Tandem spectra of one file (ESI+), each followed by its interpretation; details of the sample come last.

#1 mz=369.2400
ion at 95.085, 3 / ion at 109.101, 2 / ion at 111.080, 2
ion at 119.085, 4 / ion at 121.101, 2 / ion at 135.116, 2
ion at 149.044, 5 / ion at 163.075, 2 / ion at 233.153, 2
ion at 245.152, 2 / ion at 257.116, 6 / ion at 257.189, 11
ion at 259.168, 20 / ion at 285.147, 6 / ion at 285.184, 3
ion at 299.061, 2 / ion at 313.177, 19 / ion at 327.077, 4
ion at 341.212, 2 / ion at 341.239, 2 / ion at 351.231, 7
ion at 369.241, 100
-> Composition C24H33O3+; not identified further. RT = 19.0 min.
Peak assignments: 95.085 C7H11+; 109.101 C8H13+; 111.080 C7H11O+; 119.085 C9H11+; 121.101 C9H13+; 135.116 C10H15+; 163.075 C10H11O2+; 233.153 C15H21O2+ (loss of C9H12O); 245.152 C16H21O2+ (loss of C8H12O); 257.116 C16H17O3+ (loss of C8H16); 257.189 C18H25O+ (loss of C6H8O2); 259.168 C17H23O2+ (loss of C7H10O); 285.147 C18H21O3+ (loss of C6H12); 285.184 C19H25O2+ (loss of C5H8O); 313.177 C20H25O3+ (loss of C4H8); 351.231 C24H31O2+ (loss of H2O); 369.241 precursor

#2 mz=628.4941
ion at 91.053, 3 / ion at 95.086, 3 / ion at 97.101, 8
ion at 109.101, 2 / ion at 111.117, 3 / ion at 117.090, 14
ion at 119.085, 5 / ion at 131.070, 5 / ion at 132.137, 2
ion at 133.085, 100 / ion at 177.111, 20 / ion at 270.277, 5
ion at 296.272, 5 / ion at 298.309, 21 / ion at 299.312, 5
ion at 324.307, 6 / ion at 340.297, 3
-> Composition C32H70NO10+; not identified further. Likely class: Organooxygen compounds. RT = 19.9 min.
Peak assignments: 97.101 C7H13+; 117.090 C6H13O2+; 119.085 C9H11+; 131.070 C6H11O3+; 133.085 C6H13O3+; 177.111 C8H17O4+; 270.277 C17H36NO+; 298.309 C19H40NO+

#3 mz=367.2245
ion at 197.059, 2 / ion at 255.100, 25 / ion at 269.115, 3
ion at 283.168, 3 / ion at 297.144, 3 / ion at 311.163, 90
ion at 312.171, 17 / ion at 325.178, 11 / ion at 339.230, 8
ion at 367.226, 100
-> Ion formula probably C24H31O3+. Another ion of the same compound would help confirm this. RT = 20.0 min.
Peak assignments: 255.100 C16H15O3+ (loss of C8H16); 311.163 C20H23O3+ (loss of C4H8); 312.171 C20H24O3+•; 325.178 C21H25O3+ (loss of C3H6); 339.230 C23H31O2+ (loss of CO); 367.226 precursor

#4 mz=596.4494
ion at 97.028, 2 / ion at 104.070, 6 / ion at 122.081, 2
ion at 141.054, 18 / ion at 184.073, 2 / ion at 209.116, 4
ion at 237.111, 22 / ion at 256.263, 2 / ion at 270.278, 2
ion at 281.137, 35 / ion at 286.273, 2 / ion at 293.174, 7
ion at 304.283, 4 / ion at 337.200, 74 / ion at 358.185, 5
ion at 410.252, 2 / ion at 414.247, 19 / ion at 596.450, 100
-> Best formula C34H61NO7 as [M+H]+; not identified further. RT = 20.4 min.
Peak assignments: 104.070 C4H10NO2+; 141.054 C7H9O3+; 209.116 C12H17O3+; 237.111 C13H17O4+; 281.137 C15H21O5+; 293.174 C17H25O4+; 304.283 C17H38NO3+; 337.200 C19H29O5+; 358.185 C17H28NO7+; 414.247 C21H36NO7+ (loss of C13H26); 596.450 precursor

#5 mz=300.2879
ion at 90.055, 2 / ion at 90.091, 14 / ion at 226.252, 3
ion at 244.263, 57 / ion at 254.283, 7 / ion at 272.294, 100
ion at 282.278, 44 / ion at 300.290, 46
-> Ion C18H38NO2+, likely [M+H]+ of C18H37NO2; structure open. RT = 21.0 min.
Peak assignments: 90.091 C4H12NO+; 244.263 C15H34NO+ (loss of C3H4O); 254.283 C17H36N+ (loss of CH2O2); 272.294 C17H38NO+ (loss of CO); 282.278 C18H36NO+ (loss of H2O); 300.290 precursor

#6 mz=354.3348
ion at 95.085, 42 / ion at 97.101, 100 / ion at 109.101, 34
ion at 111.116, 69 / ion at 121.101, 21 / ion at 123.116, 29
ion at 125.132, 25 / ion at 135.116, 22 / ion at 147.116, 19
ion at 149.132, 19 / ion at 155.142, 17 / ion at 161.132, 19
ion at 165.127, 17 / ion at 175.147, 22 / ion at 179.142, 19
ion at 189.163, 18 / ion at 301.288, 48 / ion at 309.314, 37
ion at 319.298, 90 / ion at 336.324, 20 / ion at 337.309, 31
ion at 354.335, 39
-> Ion C22H44NO2+, likely [M+H]+ of C22H43NO2; structure open. RT = 21.1 min.
Peak assignments: 95.085 C7H11+; 97.101 C7H13+; 109.101 C8H13+; 111.116 C8H15+; 121.101 C9H13+; 123.116 C9H15+; 125.132 C9H17+; 135.116 C10H15+; 147.116 C11H15+; 149.132 C11H17+; 155.142 C10H19O+ (loss of C12H25NO); 161.132 C12H17+ (loss of C10H27NO2); 165.127 C11H17O+ (loss of C11H27NO); 175.147 C13H19+ (loss of C9H25NO2); 179.142 C12H19O+ (loss of C10H25NO); 189.163 C14H21+ (loss of C8H23NO2); 301.288 C22H37+ (loss of 2 H2O + NH3); 309.314 C21H41O+ (loss of CH3NO); 319.298 C22H39O+ (loss of H2O + NH3); 336.324 C22H42NO+ (loss of H2O); 337.309 C22H41O2+ (loss of NH3); 354.335 precursor

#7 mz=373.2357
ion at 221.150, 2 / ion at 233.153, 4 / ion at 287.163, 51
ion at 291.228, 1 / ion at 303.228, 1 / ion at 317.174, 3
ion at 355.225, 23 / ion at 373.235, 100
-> Composition C23H33O4+; not identified further. RT = 21.9 min.
Peak assignments: 233.153 C15H21O2+ (loss of C8H12O2); 287.163 C18H23O3+ (loss of C5H10O); 317.174 C19H25O4+ (loss of C4H8); 355.225 C23H31O3+ (loss of H2O); 373.235 precursor

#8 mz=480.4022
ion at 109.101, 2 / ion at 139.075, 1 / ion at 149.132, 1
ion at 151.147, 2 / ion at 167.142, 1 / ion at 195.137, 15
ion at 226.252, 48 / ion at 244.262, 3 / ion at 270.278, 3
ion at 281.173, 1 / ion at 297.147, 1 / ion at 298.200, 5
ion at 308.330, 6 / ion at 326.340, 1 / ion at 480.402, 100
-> Ion formula probably C29H54NO4+. RT = 24.8 min.
Peak assignments: 195.137 C12H19O2+; 226.252 C15H32N+; 244.262 C15H34NO+; 270.278 C17H36NO+; 298.200 C16H28NO4+ (loss of C13H26); 308.330 C21H42N+ (loss of C8H12O4); 480.402 precursor

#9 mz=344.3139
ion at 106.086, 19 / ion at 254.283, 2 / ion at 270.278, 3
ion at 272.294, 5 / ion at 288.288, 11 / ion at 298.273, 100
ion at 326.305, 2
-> Ion C20H42NO3+, likely [M+H]+ of C20H41NO3; structure open. RT = 25.3 min.
Possible structures for C20H41NO3 [M+H]+ (probability): CCCCCCCCCCCCCCCCNC(C(=O)O)C(C)O: 17%; not listed: 83%
Peak assignments: 106.086 C4H12NO2+; 272.294 C17H38NO+ (loss of C3H4O2); 288.288 C17H38NO2+ (loss of C3H4O); 298.273 C18H36NO2+ (loss of C2H6O)

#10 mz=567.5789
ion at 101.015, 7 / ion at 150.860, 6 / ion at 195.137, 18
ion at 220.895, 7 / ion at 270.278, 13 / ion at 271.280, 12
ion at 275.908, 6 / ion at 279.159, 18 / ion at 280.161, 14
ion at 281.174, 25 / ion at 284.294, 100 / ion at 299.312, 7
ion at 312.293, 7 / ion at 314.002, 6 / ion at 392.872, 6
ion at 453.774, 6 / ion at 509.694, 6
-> Composition C36H75N2O2+; not identified further. RT = 25.4 min.
Peak assignments: 195.137 C12H19O2+; 270.278 C17H36NO+; 284.294 C18H38NO+

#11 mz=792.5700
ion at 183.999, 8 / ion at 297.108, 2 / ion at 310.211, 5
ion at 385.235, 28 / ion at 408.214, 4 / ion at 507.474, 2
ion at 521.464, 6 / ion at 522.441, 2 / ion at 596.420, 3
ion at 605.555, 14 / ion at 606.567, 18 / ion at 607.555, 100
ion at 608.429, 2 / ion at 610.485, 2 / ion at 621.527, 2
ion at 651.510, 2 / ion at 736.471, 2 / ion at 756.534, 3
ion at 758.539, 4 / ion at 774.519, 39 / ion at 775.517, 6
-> Composition C42H83NO10P+; not identified further. Likely class: Glycerophospholipids. RT = 25.8 min.
Peak assignments: 183.999 C3H7NO6P+

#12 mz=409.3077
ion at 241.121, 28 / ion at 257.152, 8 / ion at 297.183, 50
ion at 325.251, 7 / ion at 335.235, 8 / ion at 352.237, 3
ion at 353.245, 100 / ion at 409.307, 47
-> Composition C28H41O2+; not identified further. RT = 26.2 min.
Peak assignments: 241.121 C16H17O2+ (loss of C12H24); 257.152 C17H21O2+ (loss of C11H20); 297.183 C20H25O2+ (loss of C8H16); 325.251 C23H33O+ (loss of C5H8O); 335.235 C24H31O+ (loss of C4H10O); 353.245 C24H33O2+ (loss of C4H8); 409.307 precursor

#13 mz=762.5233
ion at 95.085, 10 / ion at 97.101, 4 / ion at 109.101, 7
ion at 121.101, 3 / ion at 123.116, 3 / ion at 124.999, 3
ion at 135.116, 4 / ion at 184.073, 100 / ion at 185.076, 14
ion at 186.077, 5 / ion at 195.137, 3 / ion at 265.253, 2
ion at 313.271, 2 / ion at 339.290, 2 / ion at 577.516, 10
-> Ion C40H77NO10P+, likely [M+H]+ of C40H76NO10P; structure open. Likely class: Glycerophospholipids. RT = 26.7 min.
Peak assignments: 95.085 C7H11+; 109.101 C8H13+; 184.073 C5H15NO4P+; 577.516 C37H69O4+ (loss of C3H8NO6P)

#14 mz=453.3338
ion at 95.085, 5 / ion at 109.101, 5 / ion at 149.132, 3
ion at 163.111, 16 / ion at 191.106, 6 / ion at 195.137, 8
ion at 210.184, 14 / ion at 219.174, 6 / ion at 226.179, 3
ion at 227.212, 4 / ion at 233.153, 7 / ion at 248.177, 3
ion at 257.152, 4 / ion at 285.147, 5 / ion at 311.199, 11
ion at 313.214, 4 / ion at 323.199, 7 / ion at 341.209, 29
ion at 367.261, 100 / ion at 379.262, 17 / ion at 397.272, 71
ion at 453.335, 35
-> Composition C30H45O3+; not identified further. RT = 26.8 min.
Peak assignments: 95.085 C7H11+; 109.101 C8H13+; 163.111 C11H15O+; 191.106 C12H15O2+; 195.137 C12H19O2+; 219.174 C15H23O+; 233.153 C15H21O2+; 285.147 C18H21O3+ (loss of C12H24); 311.199 C21H27O2+ (loss of C9H18O); 323.199 C22H27O2+ (loss of C8H18O); 341.209 C22H29O3+ (loss of C8H16); 367.261 C25H35O2+ (loss of C5H10O); 379.262 C26H35O2+ (loss of C4H10O); 397.272 C26H37O3+ (loss of C4H8); 453.335 precursor

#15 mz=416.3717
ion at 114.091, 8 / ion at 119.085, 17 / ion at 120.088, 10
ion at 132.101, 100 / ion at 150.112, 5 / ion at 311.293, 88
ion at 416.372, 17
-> Composition C24H50NO4+; not identified further. RT = 27.0 min.
Peak assignments: 114.091 C6H12NO+; 119.085 C9H11+; 132.101 C6H14NO2+; 150.112 C6H16NO3+; 311.293 C20H39O2+ (loss of C4H11NO2); 416.372 precursor

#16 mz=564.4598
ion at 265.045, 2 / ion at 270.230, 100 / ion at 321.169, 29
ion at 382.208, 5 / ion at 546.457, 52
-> Unassigned. RT = 27.5 min

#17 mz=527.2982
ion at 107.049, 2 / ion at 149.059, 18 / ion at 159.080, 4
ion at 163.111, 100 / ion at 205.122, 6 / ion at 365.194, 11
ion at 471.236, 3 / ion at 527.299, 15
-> Ion formula probably C31H43O7+. RT = 27.6 min.
Peak assignments: 149.059 C9H9O2+; 163.111 C11H15O+; 205.122 C13H17O2+; 365.194 C20H29O6+ (loss of C11H14O); 527.299 precursor

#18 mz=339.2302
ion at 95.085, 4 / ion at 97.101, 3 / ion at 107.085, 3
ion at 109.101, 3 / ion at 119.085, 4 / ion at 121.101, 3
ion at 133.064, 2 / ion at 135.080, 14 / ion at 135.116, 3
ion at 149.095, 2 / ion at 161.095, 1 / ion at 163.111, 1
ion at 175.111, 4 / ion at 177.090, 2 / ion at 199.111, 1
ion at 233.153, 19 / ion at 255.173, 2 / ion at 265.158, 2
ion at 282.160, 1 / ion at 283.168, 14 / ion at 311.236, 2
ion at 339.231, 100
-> Ion C23H31O2+, likely [M+H]+ of C23H30O2; structure open. RT = 28.2 min.
Peak assignments: 95.085 C7H11+; 97.101 C7H13+; 107.085 C8H11+; 109.101 C8H13+; 119.085 C9H11+; 121.101 C9H13+; 133.064 C9H9O+; 135.080 C9H11O+; 135.116 C10H15+; 149.095 C10H13O+ (loss of C13H18O); 161.095 C11H13O+ (loss of C12H18O); 163.111 C11H15O+ (loss of C12H16O); 175.111 C12H15O+ (loss of C11H16O); 177.090 C11H13O2+ (loss of C12H18); 199.111 C14H15O+ (loss of C9H16O); 233.153 C15H21O2+ (loss of C8H10); 255.173 C18H23O+ (loss of C5H8O); 265.158 C19H21O+ (loss of C4H10O); 283.168 C19H23O2+ (loss of C4H8); 311.236 C22H31O+ (loss of CO); 339.231 precursor

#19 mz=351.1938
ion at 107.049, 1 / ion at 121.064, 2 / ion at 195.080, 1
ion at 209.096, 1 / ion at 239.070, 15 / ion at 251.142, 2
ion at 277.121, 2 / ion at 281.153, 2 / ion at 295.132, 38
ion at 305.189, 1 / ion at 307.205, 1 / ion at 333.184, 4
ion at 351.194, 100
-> Composition C23H27O3+; not identified further. RT = 29.8 min.
Peak assignments: 121.064 C8H9O+; 239.070 C15H11O3+ (loss of C8H16); 251.142 C18H19O+ (loss of C5H8O2); 277.121 C19H17O2+ (loss of C4H10O); 281.153 C19H21O2+ (loss of C4H6O); 295.132 C19H19O3+ (loss of C4H8); 333.184 C23H25O2+ (loss of H2O); 351.194 precursor

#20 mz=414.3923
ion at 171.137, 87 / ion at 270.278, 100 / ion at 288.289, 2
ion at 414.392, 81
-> Composition C25H52NO3+; not identified further. Likely class: Fatty Acyls. RT = 29.8 min.
Peak assignments: 171.137 C10H19O2+; 270.278 C17H36NO+ (loss of C8H16O2); 414.392 precursor

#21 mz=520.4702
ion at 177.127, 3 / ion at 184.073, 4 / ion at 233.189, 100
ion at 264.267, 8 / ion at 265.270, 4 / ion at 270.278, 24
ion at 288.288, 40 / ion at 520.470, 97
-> Formula C33H61NO3 ([M+H]+), rings plus double bonds: 4. No structure assigned. RT = 32.1 min.
Peak assignments: 233.189 C16H25O+; 264.267 C18H34N+; 270.278 C17H36NO+; 288.288 C17H38NO2+; 520.470 precursor

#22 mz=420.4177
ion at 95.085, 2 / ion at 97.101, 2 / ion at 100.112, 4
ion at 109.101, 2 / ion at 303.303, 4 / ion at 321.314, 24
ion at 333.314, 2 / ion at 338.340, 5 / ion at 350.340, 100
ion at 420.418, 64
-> Ion C28H54NO+, likely [M+H]+ of C28H53NO; structure open. RT = 36.2 min.
Peak assignments: 321.314 C22H41O+ (loss of C6H13N); 338.340 C22H44NO+ (loss of C6H10); 350.340 C23H44NO+ (loss of C5H10); 420.418 precursor

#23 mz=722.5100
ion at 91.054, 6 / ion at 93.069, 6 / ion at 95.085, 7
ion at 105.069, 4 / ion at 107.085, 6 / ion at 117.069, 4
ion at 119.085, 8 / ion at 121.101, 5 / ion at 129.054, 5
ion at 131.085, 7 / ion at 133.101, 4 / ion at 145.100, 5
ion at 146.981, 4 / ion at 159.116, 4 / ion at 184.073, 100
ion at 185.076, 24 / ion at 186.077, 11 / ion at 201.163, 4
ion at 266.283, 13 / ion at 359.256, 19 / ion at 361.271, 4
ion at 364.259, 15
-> Composition C41H73NO7P+; not identified further. Likely class: Glycerophospholipids. RT = 38.8 min.
Peak assignments: 91.054 C7H7+; 93.069 C7H9+; 95.085 C7H11+; 107.085 C8H11+; 119.085 C9H11+; 121.101 C9H13+; 129.054 C6H9O3+; 131.085 C10H11+; 133.101 C10H13+; 145.100 C11H13+; 159.116 C12H15+; 184.073 C5H15NO4P+; 266.283 C18H36N+; 359.256 C23H35O3+; 364.259 C18H39NO4P+

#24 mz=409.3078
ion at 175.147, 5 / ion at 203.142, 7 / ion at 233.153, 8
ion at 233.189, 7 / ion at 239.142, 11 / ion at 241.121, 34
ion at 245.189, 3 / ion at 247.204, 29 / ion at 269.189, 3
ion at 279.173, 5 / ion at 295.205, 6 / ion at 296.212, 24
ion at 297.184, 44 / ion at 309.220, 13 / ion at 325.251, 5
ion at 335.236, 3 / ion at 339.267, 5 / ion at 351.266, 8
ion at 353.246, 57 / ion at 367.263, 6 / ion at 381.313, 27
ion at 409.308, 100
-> Ion C28H41O2+, likely [M+H]+ of C28H40O2; structure open. RT = 40.8 min.
Possible structures for C28H40O2 [M+H]+ (probability): CC(C)(C)C1=CC(=C2C=C(C(C)(C)C)C(=O)C(C(C)(C)C)=C2)C=C(C(C)(C)C)C1=O: 32%; CCCCC1=CC(=C2C=C(CCCC)C(=O)C(CCCC)=C2)C=C(CCCC)C1=O: 7%; CCC(C)C1=CC(=C2C=C(C(C)CC)C(=O)C(C(C)CC)=C2)C=C(C(C)CC)C1=O: 6%; CC(C)(C)C1=CC(=C2C=C(C(C)(C)C)C(=O)C(C(C)(C)C)=C2)C(=O)C(C(C)(C)C)=C1: 3%; not listed: 52%
Peak assignments: 175.147 C13H19+; 203.142 C14H19O+; 233.153 C15H21O2+ (loss of C13H20); 233.189 C16H25O+ (loss of C12H16O); 239.142 C17H19O+ (loss of C11H22O); 241.121 C16H17O2+ (loss of C12H24); 245.189 C17H25O+ (loss of C11H16O); 247.204 C17H27O+ (loss of C11H14O); 269.189 C19H25O+ (loss of C9H16O); 279.173 C20H23O+ (loss of C8H18O); 295.205 C21H27O+ (loss of C7H14O); 296.212 C21H28O+•; 297.184 C20H25O2+ (loss of C8H16); 309.220 C22H29O+ (loss of C6H12O); 325.251 C23H33O+ (loss of C5H8O); 335.236 C24H31O+ (loss of C4H10O); 339.267 C24H35O+ (loss of C4H6O); 351.266 C25H35O+ (loss of C3H6O); 353.246 C24H33O2+ (loss of C4H8); 367.263 C25H35O2+ (loss of C3H6); 381.313 C27H41O+ (loss of CO); 409.308 precursor

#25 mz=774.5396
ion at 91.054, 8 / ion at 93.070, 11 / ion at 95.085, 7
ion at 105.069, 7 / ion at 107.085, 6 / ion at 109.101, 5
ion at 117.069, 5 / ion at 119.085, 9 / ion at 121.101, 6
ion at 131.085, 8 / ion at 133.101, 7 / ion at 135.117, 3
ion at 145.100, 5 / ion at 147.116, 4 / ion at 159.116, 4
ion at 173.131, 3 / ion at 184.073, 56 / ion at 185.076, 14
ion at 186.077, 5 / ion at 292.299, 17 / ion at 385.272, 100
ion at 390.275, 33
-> Composition C45H77NO7P+; not identified further. RT = 41.5 min.
Peak assignments: 91.054 C7H7+; 93.070 C7H9+; 95.085 C7H11+; 105.069 C8H9+; 107.085 C8H11+; 109.101 C8H13+; 117.069 C9H9+; 119.085 C9H11+; 121.101 C9H13+; 131.085 C10H11+; 133.101 C10H13+; 145.100 C11H13+; 184.073 C5H15NO4P+; 292.299 C20H38N+; 385.272 C25H37O3+; 390.275 C20H41NO4P+

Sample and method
Source: Homo sapiens
Acquired on: LTQ Orbitrap Velos
Preparation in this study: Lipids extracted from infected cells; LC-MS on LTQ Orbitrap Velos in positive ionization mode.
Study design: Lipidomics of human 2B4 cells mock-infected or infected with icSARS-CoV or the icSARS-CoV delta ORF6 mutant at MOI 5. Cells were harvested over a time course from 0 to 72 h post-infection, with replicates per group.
Treatment: icSARS-CoV infection
Method: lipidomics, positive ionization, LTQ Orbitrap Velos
Strain: 2B4
Dose: MOI 5
Time: 0 h post-infection
Material: cells
Study: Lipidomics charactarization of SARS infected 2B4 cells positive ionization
Keywords: proteomics
